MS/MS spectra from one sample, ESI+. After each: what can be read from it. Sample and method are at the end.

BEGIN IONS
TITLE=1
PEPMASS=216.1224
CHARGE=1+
72.081 999 C4H10N+
114.092 958 C6H12NO+
84.080 536 C5H10N+
198.112 448 C10H16NO3+ (H2O lost)
99.043 442 C5H7O2+
130.086 375 C6H12NO2+ (C4H6O2 lost)
86.096 363 C5H12N+
43.054 339 C3H7+
102.055 330 C4H8NO2+
134.061 270 C8H8NO+ (C2H10O3 lost)
END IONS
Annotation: Ion formula C10H18NO4+; adduct and structure open. Possibly formed in the source. Estimated probability 0.99. Elutes at 27.3 min.

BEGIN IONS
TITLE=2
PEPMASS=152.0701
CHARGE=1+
110.060 999 C6H8NO+ (C2H2O lost)
43.018 244 C2H3O+
152.070 194 C8H10NO2+ precursor
93.034 178 C6H5O+ (C2H5NO lost)
67.055 66 C5H7+ (C3H3NO2 lost)
65.039 64 C5H5+ (C3H5NO2 lost)
92.049 63 C6H6N+ (C2H4O2 lost)
82.065 46 C5H8N+ (C3H2O2 lost)
106.065 41 C7H8N+ (CH2O2 lost)
END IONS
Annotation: Ion formula C8H10NO2+; adduct and structure open. Estimated probability 1.00. Elutes at 26.9 min.

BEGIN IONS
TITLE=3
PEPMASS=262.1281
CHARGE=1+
216.122 999 C10H18NO4+ (CH2O2 lost)
244.117 530 C11H18NO5+ (H2O lost)
72.081 482 C4H10N+
84.081 412 C5H10N+
198.111 285 C10H16NO3+ (CH2O2 + H2O lost)
118.086 210 C5H12NO2+
87.031 198
130.086 173 C6H12NO2+
97.029 172 C5H5O2+
102.090 157
END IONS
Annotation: Ion formula C11H20NO6+; adduct and structure open. Class: Carboxylic acids and derivatives. Estimated probability 1.00. Elutes at 27.2 min.
Possible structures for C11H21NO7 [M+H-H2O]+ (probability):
- N-(1-Deoxy-1-fructosyl)valine, CC(C)C(NCC1(O)OC(CO)C(O)C1O)C(=O)O 0.15
- CC(C)C(NCC(=O)C(O)C(O)C(O)CO)C(=O)O 0.10
- N-(1-deoxy-fructopyranos-1-yl)-valine betaine, CC(C)C(NCC1(O)OCC(O)C(O)C1O)C(=O)O 0.04
- not listed 0.71

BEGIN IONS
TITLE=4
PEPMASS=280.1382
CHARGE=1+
216.122 999 C10H18NO4+ (CH2O2 + H2O lost)
244.117 766 C11H18NO5+ (2 H2O lost)
198.112 455 C10H16NO3+ (CH6O4 lost)
118.086 408 C5H12NO2+
72.081 395 C4H10N+
262.128 360 C11H20NO6+ (H2O lost)
130.085 293 C6H12NO2+
84.081 212 C5H10N+
127.038 153
161.067 137
END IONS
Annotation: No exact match. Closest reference: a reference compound, CC(C)(C)C(N)C(=O)OCC(=O)C(O)C(O)C(O)CO ([M+H]+ 294.1547), shifted by -14.0157 (-CH2). That gives C11H21NO7 ([M+H]+). The scaffold is a hypothesis. Elutes at 27.4 min.

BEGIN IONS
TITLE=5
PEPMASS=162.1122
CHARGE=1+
103.040 999 C4H7O3+ (C3H9N lost)
60.082 916 C3H10N+
162.112 643 C7H16NO3+ precursor
85.029 587 C4H5O2+ (C3H11NO lost)
102.091 513 C5H12NO+ (C2H4O2 lost)
43.018 402 C2H3O+
57.034 314 C3H5O+
44.050 76 C2H6N+
116.104 73
58.995 52
END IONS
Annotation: Ion formula C7H16NO3+; adduct and structure open. Class: Organonitrogen compounds. Estimated probability 1.00. Elutes at 26.9 min.

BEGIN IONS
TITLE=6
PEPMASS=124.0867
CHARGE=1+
124.086 999 C6H10N3+ precursor
42.034 789 C2H4N+ (C4H6N2 lost)
83.061 652 C4H7N2+ (C2H3N lost)
66.034 133 C4H4N+ (C2H6N2 lost)
59.059 56
44.022 53
51.940 36
END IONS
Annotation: Ion formula C6H10N3+; adduct and structure open. Estimated probability 0.98. Elutes at 27.1 min.

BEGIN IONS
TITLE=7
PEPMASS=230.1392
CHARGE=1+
230.138 999 C11H20NO4+ precursor
124.087 306
42.034 196 C2H4N+
148.085 134
71.087 106 C5H11+
171.019 96
172.087 95
60.079 89
170.064 57
57.070 55 C4H9+
END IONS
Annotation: Ion formula C11H20NO4+; adduct and structure open. Possibly formed in the source. Estimated probability 0.92. Elutes at 27.3 min.

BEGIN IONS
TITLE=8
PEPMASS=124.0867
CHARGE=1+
124.087 999 C6H10N3+ precursor
42.035 896 C2H4N+ (C4H6N2 lost)
83.061 639 C4H7N2+ (C2H3N lost)
107.059 127
66.032 65
95.060 65 C5H7N2+ (CH3N lost)
82.062 45
80.062 41
END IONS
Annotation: Ion formula C6H10N3+; adduct and structure open. Estimated probability 0.98. Elutes at 27.1 min.

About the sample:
Organism or sample type: Homo sapiens
Acquired on: 6545 Q-TOF LC/MS
Sample: dose: 15 uL injection
Data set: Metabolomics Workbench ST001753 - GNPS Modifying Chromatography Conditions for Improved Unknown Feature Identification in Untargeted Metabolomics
